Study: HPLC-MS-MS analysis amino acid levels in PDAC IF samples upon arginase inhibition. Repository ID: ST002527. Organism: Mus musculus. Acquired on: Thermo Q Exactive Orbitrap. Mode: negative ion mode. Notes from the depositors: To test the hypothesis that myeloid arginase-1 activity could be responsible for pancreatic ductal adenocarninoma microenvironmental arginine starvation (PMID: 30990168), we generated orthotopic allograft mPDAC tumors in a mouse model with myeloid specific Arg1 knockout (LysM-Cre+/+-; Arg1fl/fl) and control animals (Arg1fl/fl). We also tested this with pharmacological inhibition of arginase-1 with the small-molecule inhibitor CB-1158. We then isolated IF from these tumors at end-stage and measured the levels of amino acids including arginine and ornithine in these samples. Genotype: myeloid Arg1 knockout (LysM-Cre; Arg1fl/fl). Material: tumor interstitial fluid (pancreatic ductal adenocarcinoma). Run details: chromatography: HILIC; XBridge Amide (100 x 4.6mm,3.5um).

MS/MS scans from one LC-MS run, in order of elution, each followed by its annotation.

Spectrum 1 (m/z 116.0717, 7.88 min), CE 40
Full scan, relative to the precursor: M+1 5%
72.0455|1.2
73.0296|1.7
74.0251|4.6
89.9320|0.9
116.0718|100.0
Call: The ion is C5H10NO2-.
Peaks: 116.0718 = C5H10NO2- precursor; 74.0251 = C2H4NO2- (loss of C3H6); 73.0296 = C3H5O2- (loss of C2H5N); 72.0455 = C3H6NO- (loss of C2H4O)

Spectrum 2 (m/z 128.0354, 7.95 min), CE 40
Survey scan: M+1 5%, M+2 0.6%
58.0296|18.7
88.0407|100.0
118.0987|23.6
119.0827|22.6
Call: The ion is C5H6NO3-.
Peaks: 58.0296 = C2H4NO- (loss of C3H2O2)

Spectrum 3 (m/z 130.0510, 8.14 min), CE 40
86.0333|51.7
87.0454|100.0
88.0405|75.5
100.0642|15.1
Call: The ion is C5H8NO3-.
Peaks: 88.0405 = C3H6NO2- (loss of C2H2O); 87.0454 = C4H7O2- (loss of HNCO)

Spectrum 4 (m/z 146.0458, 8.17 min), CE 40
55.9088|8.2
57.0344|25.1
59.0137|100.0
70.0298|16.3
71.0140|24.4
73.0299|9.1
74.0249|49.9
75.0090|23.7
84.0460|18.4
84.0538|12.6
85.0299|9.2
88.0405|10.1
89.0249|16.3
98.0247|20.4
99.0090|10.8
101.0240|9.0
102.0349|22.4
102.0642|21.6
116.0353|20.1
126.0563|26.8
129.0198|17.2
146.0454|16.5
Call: The ion is C5H8NO4-.
Peaks: 146.0454 = C5H8NO4- precursor; 129.0198 = C5H5O4- (loss of NH3); 116.0353 = C4H6NO3- (loss of CH2O); 101.0240 = C4H5O3- (loss of CH3NO); 99.0090 = C4H3O3- (loss of CH5NO); 98.0247 = C4H4NO2- (loss of CH4O2); 89.0249 = C3H5O3- (loss of C2H3NO); 88.0405 = C3H6NO2- (loss of C2H2O2); 85.0299 = C4H5O2- (loss of CH3NO2); 84.0460 = C4H6NO- (loss of CH2O3); 75.0090 = C2H3O3- (loss of C3H5NO); 74.0249 = C2H4NO2- (loss of C3H4O2); 73.0299 = C3H5O2- (loss of C2H3NO2); 71.0140 = C3H3O2- (loss of C2H5NO2); 70.0298 = C3H4NO- (loss of C2H4O3); 59.0137 = C2H3O2- (loss of C3H5NO2); 57.0344 = C3H5O- (loss of C2H3NO3)

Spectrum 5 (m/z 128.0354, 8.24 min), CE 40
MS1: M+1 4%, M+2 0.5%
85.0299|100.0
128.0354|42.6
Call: The ion is C5H6NO3-.
Peaks: 128.0354 = C5H6NO3- precursor; 85.0299 = C4H5O2- (loss of HNCO)

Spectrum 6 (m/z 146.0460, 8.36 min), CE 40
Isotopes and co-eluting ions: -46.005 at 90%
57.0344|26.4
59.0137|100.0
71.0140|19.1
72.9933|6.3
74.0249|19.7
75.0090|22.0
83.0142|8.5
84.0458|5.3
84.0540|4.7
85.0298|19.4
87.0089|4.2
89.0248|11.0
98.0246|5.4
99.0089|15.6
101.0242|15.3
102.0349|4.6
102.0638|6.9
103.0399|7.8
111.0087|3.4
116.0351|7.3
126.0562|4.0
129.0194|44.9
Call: The ion is C5H8NO4-.
Peaks: 129.0194 = C5H5O4- (loss of NH3); 116.0351 = C4H6NO3- (loss of CH2O); 103.0399 = C4H7O3- (loss of HNCO); 101.0242 = C4H5O3- (loss of CH3NO); 99.0089 = C4H3O3- (loss of CH5NO); 98.0246 = C4H4NO2- (loss of CH4O2); 89.0248 = C3H5O3- (loss of C2H3NO); 87.0089 = C3H3O3- (loss of C2H5NO); 85.0298 = C4H5O2- (loss of CH3NO2); 84.0458 = C4H6NO- (loss of CH2O3); 83.0142 = C4H3O2- (loss of CH5NO2); 75.0090 = C2H3O3- (loss of C3H5NO); 74.0249 = C2H4NO2- (loss of C3H4O2); 72.9933 = C2HO3- (loss of C3H7NO); 71.0140 = C3H3O2- (loss of C2H5NO2); 59.0137 = C2H3O2- (loss of C3H5NO2); 57.0344 = C3H5O- (loss of C2H3NO3)

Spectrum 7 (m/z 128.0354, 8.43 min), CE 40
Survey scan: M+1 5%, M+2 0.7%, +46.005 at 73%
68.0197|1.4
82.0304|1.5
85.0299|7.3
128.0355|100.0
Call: The ion is C5H6NO3-.
Peaks: 128.0355 = C5H6NO3- precursor; 85.0299 = C4H5O2- (loss of HNCO); 82.0304 = C4H4NO- (loss of CH2O2)

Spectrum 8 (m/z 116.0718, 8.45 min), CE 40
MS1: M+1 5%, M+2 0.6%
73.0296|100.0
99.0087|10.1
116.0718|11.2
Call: The ion is C5H10NO2-. Class: Carboxylic acids and derivatives.
Peaks: 116.0718 = C5H10NO2- precursor; 73.0296 = C3H5O2- (loss of C2H5N)

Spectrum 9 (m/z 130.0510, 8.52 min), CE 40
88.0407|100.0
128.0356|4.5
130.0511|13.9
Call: The ion is C5H8NO3-. Class: Carboxylic acids and derivatives.
Peaks: 130.0511 = C5H8NO3- precursor; 88.0407 = C3H6NO2- (loss of C2H2O)

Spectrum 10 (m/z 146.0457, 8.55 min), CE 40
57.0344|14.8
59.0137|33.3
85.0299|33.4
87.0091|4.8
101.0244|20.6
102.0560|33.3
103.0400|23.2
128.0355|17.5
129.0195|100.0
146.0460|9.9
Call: The ion is C5H8NO4-.
Peaks: 146.0460 = C5H8NO4- precursor; 129.0195 = C5H5O4- (loss of NH3); 128.0355 = C5H6NO3- (loss of H2O); 103.0400 = C4H7O3- (loss of HNCO); 102.0560 = C4H8NO2- (loss of CO2); 101.0244 = C4H5O3- (loss of CH3NO); 87.0091 = C3H3O3- (loss of C2H5NO); 85.0299 = C4H5O2- (loss of CH3NO2); 59.0137 = C2H3O2- (loss of C3H5NO2); 57.0344 = C3H5O- (loss of C2H3NO3)

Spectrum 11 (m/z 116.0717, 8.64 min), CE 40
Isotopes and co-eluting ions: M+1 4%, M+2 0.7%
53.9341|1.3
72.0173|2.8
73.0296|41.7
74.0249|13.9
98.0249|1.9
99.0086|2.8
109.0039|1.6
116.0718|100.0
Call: The ion is C5H10NO2-. Class: Carboxylic acids and derivatives.
Peaks: 116.0718 = C5H10NO2- precursor; 74.0249 = C2H4NO2- (loss of C3H6); 73.0296 = C3H5O2- (loss of C2H5N)

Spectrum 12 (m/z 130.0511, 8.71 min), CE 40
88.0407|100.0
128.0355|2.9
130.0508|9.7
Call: The ion is C5H8NO3-. Class: Carboxylic acids and derivatives.
Peaks: 130.0508 = C5H8NO3- precursor; 88.0407 = C3H6NO2- (loss of C2H2O)

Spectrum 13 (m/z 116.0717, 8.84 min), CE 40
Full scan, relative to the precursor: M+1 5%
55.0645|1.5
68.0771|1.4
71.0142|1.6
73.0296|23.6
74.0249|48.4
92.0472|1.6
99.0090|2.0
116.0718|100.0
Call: The ion is C5H10NO2-. Class: Carboxylic acids and derivatives.
Peaks: 116.0718 = C5H10NO2- precursor; 74.0249 = C2H4NO2- (loss of C3H6); 73.0296 = C3H5O2- (loss of C2H5N)

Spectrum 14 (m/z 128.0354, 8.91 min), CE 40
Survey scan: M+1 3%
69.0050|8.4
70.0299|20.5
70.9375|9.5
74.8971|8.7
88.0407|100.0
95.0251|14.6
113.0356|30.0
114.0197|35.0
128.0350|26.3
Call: The ion is C5H6NO3-. This ion alone may not settle the call.
Peaks: 128.0350 = C5H6NO3- precursor; 114.0197 = C4H4NO3- (loss of CH2); 70.0299 = C3H4NO- (loss of C2H2O2)

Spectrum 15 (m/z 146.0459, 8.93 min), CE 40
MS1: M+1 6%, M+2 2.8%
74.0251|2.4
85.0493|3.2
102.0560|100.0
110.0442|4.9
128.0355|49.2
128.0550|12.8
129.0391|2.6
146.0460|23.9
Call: The ion is C5H8NO4-. Class: Carboxylic acids and derivatives.
Peaks: 146.0460 = C5H8NO4- precursor; 128.0355 = C5H6NO3- (loss of H2O); 102.0560 = C4H8NO2- (loss of CO2)

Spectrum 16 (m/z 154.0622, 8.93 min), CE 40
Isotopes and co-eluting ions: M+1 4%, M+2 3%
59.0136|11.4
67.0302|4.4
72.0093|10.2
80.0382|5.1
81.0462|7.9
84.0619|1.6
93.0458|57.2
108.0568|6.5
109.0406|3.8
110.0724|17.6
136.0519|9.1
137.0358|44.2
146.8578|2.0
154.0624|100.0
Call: C6H9N3O2, seen as [M-H]-. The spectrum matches histidine, NC(Cc1cnc[nH]1)C(=O)O (MSI level 2). Belongs to Organic acids and derivatives > Carboxylic acids and derivatives.
Peaks: 154.0624 = C6H8N3O2- precursor; 137.0358 = C6H5N2O2- (loss of NH3); 136.0519 = C6H6N3O- (loss of H2O); 110.0724 = C5H8N3- (loss of CO2); 109.0406 = C5H5N2O- (loss of CH3NO); 108.0568 = C5H6N3- (loss of CH2O2); 93.0458 = C5H5N2- (loss of CH3NO2); 81.0462 = C4H5N2- (*Cc1cnc[nH]1); 72.0093 = C2H2NO2- (loss of C4H6N2); 67.0302 = C3H3N2- (loss of C3H5NO2)

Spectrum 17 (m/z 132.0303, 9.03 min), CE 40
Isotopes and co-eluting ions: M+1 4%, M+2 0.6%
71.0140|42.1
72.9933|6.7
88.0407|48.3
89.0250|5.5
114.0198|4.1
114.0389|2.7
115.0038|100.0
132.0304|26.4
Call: Aspartic acid, NC(CC(=O)O)C(=O)O; C4H7NO4, [M-H]-. No standard was run. Class: Carboxylic acids and derivatives.
Chance of each structure for C4H7NO4 [M-H]-: Aspartic acid, NC(CC(=O)O)C(=O)O 0.95; other 0.05
Peaks: 132.0304 = C4H6NO4- precursor; 115.0038 = C4H3O4- (loss of NH3); 114.0198 = C4H4NO3- (loss of H2O); 89.0250 = C3H5O3- (loss of HNCO); 88.0407 = C3H6NO2- (loss of CO2); 72.9933 = C2HO3- (loss of C2H5NO); 71.0140 = C3H3O2- (loss of CH3NO2)

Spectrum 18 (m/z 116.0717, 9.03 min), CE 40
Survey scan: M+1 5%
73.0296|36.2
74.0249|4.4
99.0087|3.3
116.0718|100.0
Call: The ion is C5H10NO2-. Class: Carboxylic acids and derivatives.
Peaks: 116.0718 = C5H10NO2- precursor; 74.0249 = C2H4NO2- (loss of C3H6); 73.0296 = C3H5O2- (loss of C2H5N)

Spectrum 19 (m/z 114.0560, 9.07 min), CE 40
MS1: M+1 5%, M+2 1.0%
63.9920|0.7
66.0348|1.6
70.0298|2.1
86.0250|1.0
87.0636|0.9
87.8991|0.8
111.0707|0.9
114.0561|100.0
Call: The ion is C5H8NO2-.
Peaks: 114.0561 = C5H8NO2- precursor; 86.0250 = C3H4NO2- (loss of C2H4); 70.0298 = C3H4NO- (loss of C2H4O); 66.0348 = C4H4N- (loss of CH4O2)

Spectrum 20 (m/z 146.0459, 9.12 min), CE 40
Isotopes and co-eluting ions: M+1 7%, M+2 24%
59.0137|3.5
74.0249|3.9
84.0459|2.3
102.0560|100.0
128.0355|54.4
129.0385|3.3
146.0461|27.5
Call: The ion is C5H8NO4-. Class: Carboxylic acids and derivatives.
Peaks: 146.0461 = C5H8NO4- precursor; 128.0355 = C5H6NO3- (loss of H2O); 102.0560 = C4H8NO2- (loss of CO2)

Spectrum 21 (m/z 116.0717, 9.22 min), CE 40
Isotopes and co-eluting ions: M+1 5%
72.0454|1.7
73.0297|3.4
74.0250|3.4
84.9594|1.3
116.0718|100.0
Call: The ion is C5H10NO2-.
Peaks: 116.0718 = C5H10NO2- precursor; 74.0250 = C2H4NO2- (loss of C3H6); 73.0297 = C3H5O2- (loss of C2H5N); 72.0454 = C3H6NO- (loss of C2H4O)

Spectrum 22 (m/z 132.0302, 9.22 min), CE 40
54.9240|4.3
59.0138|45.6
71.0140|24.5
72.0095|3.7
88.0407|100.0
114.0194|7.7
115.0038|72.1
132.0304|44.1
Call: Aspartic acid, NC(CC(=O)O)C(=O)O; C4H7NO4, [M-H]-. No standard was run. Class: Carboxylic acids and derivatives.
Chance of each structure for C4H7NO4 [M-H]-: Aspartic acid, NC(CC(=O)O)C(=O)O 0.93; other 0.07
Peaks: 132.0304 = C4H6NO4- precursor; 115.0038 = C4H3O4- (loss of NH3); 114.0194 = C4H4NO3- (loss of H2O); 88.0407 = C3H6NO2- (loss of CO2); 71.0140 = C3H3O2- (loss of CH3NO2); 59.0138 = C2H3O2- acetate or sugar cross-ring ion

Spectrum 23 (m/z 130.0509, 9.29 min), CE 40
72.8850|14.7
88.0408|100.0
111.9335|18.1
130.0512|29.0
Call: The ion is C5H8NO3-.
Peaks: 130.0512 = C5H8NO3- precursor; 88.0408 = C3H6NO2- (loss of C2H2O)

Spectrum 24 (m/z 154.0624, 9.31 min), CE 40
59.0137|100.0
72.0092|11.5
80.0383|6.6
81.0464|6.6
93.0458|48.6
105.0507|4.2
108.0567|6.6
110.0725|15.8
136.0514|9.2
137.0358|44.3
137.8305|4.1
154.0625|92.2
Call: The ion is C6H8N3O2-. Class: Carboxylic acids and derivatives.
Peaks: 154.0625 = C6H8N3O2- precursor; 137.0358 = C6H5N2O2- (loss of NH3); 136.0514 = C6H6N3O- (loss of H2O); 110.0725 = C5H8N3- (loss of CO2); 108.0567 = C5H6N3- (loss of CH2O2); 93.0458 = C5H5N2- (loss of CH3NO2); 81.0464 = C4H5N2- (loss of C2H3NO2); 72.0092 = C2H2NO2- (loss of C4H6N2); 59.0137 = C2H3O2- (loss of C4H5N3)

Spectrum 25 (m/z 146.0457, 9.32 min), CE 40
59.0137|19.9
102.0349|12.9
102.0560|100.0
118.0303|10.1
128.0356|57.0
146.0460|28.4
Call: The ion is C5H8NO4-. Class: Carboxylic acids and derivatives.
Peaks: 146.0460 = C5H8NO4- precursor; 128.0356 = C5H6NO3- (loss of H2O); 102.0560 = C4H8NO2- (loss of CO2); 59.0137 = C2H3O2- (loss of C3H5NO2)
